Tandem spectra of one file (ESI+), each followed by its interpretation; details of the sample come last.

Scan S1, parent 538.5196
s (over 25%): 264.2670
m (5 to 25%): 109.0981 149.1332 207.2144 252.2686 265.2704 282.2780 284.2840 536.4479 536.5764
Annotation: Cer 18:1;O2/16:0, C34H67NO3, [M+H]+; ceramide by its class-specific fragments. Double-bond positions are not determined. Observed at 8.6 min.
Peak assignments: 149.1332: C11H17+; 252.2686: C17H34N+; 264.2670: C18H34N+; 282.2780: C18H36NO+

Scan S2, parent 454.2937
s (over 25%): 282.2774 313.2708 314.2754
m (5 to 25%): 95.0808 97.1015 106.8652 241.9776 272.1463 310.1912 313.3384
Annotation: Lipid: LPE 16:0 (C21H44NO7P, [M+H]+). Observed at 6.6 min.
Peak assignments: 97.1015: C7H13+; 282.2774: C18H36NO+

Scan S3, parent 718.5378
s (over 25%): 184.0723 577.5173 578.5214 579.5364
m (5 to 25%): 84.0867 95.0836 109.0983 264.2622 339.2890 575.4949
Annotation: Ion formula C39H77NO8P+; adduct and structure open. Likely class: Glycerophospholipids. Observed at 13.0 min.
Peak assignments: 339.2890: C21H39O3+; 577.5173: C37H69O4+; 579.5364: C37H71O4+

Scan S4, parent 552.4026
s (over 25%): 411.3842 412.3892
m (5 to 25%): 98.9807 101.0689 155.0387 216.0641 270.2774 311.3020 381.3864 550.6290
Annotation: [M+H]+ of LPE 23:0, C28H58NO7P (rule-based lipid annotation). Branching and the place of the chain on the backbone are not determined. Observed at 9.3 min.
Peak assignments: 270.2774: C17H36NO+; 411.3842: C26H51O3+

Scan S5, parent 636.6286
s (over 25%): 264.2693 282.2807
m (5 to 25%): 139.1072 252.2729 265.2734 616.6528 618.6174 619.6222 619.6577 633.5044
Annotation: Head-group and chain ions give ceramide: Cer 18:1;O2/23:0, C41H81NO3, [M+H]+. Double-bond positions are not determined. Observed at 12.6 min.
Peak assignments: 264.2693: C18H34N+; 282.2807: C18H36NO+; 618.6174: C41H80NO2+

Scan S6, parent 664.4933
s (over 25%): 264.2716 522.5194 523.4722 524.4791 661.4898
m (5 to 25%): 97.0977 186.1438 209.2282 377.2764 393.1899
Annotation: PE 30:0, C35H70NO8P, [M+H]+; phosphatidylethanolamine by its class-specific fragments. Sum composition; the individual chains are not resolved. Observed at 9.4 min.
Peak assignments: 523.4722: C33H63O4+

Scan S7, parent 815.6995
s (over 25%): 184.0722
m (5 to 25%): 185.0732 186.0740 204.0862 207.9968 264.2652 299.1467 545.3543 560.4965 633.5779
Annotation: Fragments are those of a sphingomyelin. Mass fits SM 42:1;O2, C47H95N2O6P, as [M+H]+. Only the total of carbons and double bonds is known. Observed at 7.0 min.

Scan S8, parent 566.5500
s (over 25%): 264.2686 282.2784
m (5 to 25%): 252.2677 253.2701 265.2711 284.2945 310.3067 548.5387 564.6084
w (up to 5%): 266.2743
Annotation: Cer 18:1;O2/18:0, C36H71NO3, [M+H]+; ceramide by its class-specific fragments. Observed at 12.1 min.
Peak assignments: 252.2677: C17H34N+; 264.2686: C18H34N+; 282.2784: C18H36NO+; 284.2945: C18H38NO+; 548.5387: C36H70NO2+

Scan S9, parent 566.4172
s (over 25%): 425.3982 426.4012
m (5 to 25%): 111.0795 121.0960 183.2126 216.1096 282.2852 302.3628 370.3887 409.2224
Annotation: Fragments are those of a lysophosphatidylethanolamine. Mass fits LPE 24:0, C29H60NO7P, as [M+H]+. Observed at 9.6 min.
Peak assignments: 111.0795: C7H11O+; 425.3982: C27H53O3+

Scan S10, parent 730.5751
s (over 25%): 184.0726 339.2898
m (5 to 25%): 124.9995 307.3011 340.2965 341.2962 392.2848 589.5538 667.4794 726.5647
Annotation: Ion formula C41H81NO7P+; adduct and structure open. Likely class: Glycerophospholipids. Observed at 8.9 min.
Peak assignments: 124.9995: C2H6O4P+; 307.3011: C21H39O+; 339.2898: C21H39O3+; 589.5538: C39H73O3+

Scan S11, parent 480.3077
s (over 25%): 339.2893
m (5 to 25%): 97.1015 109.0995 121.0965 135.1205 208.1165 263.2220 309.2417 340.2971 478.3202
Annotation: [M+H]+ of LPE 18:1, C23H46NO7P (rule-based lipid annotation). The chain is known only by its carbons and double bonds. Observed at 6.8 min.
Peak assignments: 97.1015: C7H13+; 263.2220: C14H31O4+; 309.2417: C19H33O3+; 339.2893: C21H39O3+

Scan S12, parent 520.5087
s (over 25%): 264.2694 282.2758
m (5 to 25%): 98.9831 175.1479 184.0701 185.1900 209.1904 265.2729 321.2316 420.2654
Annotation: Fragments are those of a ceramide. Mass fits Cer 18:1;O2/16:0, C34H67NO3, as [M+H-H2O]+. Observed at 8.0 min.
Peak assignments: 175.1479: C13H19+; 185.1900: C12H25O+; 209.1904: C14H25O+; 264.2694: C18H34N+

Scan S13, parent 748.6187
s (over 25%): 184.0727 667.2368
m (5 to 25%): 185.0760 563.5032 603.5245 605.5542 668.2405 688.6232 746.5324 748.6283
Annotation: Level 3: PC O-34:0 | C42H86NO7P | [M+H]+. Only the total of carbons and double bonds is known. Observed at 11.6 min.

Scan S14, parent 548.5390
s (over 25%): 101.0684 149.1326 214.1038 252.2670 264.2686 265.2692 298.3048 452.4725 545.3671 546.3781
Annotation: Fragments are those of a ceramide. Mass fits Cer 18:1;O2/18:0, C36H71NO3, as [M+H-H2O]+. Double-bond positions are not determined. Observed at 12.1 min.
Peak assignments: 149.1326: C11H17+; 252.2670: C17H34N+; 264.2686: C18H34N+

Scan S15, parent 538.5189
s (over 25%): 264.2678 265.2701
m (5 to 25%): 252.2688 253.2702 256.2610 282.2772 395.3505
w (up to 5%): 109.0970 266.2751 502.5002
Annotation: Level 3: Cer 18:1;O2/16:0 | C34H67NO3 | [M+H]+. Double-bond positions are not determined. Observed at 8.3 min.
Peak assignments: 252.2688: C17H34N+; 264.2678: C18H34N+; 282.2772: C18H36NO+; 395.3505: C25H47O3+; 502.5002: C34H64NO+

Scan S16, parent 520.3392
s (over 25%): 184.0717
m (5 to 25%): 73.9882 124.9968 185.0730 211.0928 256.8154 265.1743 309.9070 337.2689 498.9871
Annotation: Ion formula C26H51NO7P+; adduct and structure open. Likely class: Glycerophospholipids. Observed at 6.4 min.
Peak assignments: 73.9882: CNO3+

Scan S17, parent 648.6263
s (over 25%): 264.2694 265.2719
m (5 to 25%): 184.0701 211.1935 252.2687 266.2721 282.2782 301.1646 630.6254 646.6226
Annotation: Fragments are those of a ceramide. Mass fits Cer 18:1;O2/24:1, C42H81NO3, as [M+H]+. Double-bond positions are not determined. Observed at 9.5 min.
Peak assignments: 252.2687: C17H34N+; 264.2694: C18H34N+; 282.2782: C18H36NO+

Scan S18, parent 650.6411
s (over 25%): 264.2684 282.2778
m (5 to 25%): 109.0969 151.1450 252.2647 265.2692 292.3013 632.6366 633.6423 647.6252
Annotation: ceramide; Cer 18:1;O2/24:0; C42H83NO3; [M+H]+. Observed at 10.5 min.
Peak assignments: 264.2684: C18H34N+; 282.2778: C18H36NO+; 292.3013: C20H38N+; 632.6366: C42H82NO2+

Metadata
Study organism: Pseudomonas aeruginosa group
Mass spectrometer: maXis
Run details: setting: pH 6; material: sputum culture in artificial CF medium; health: cystic fibrosis
Title: WinCF pH Experiments
MassIVE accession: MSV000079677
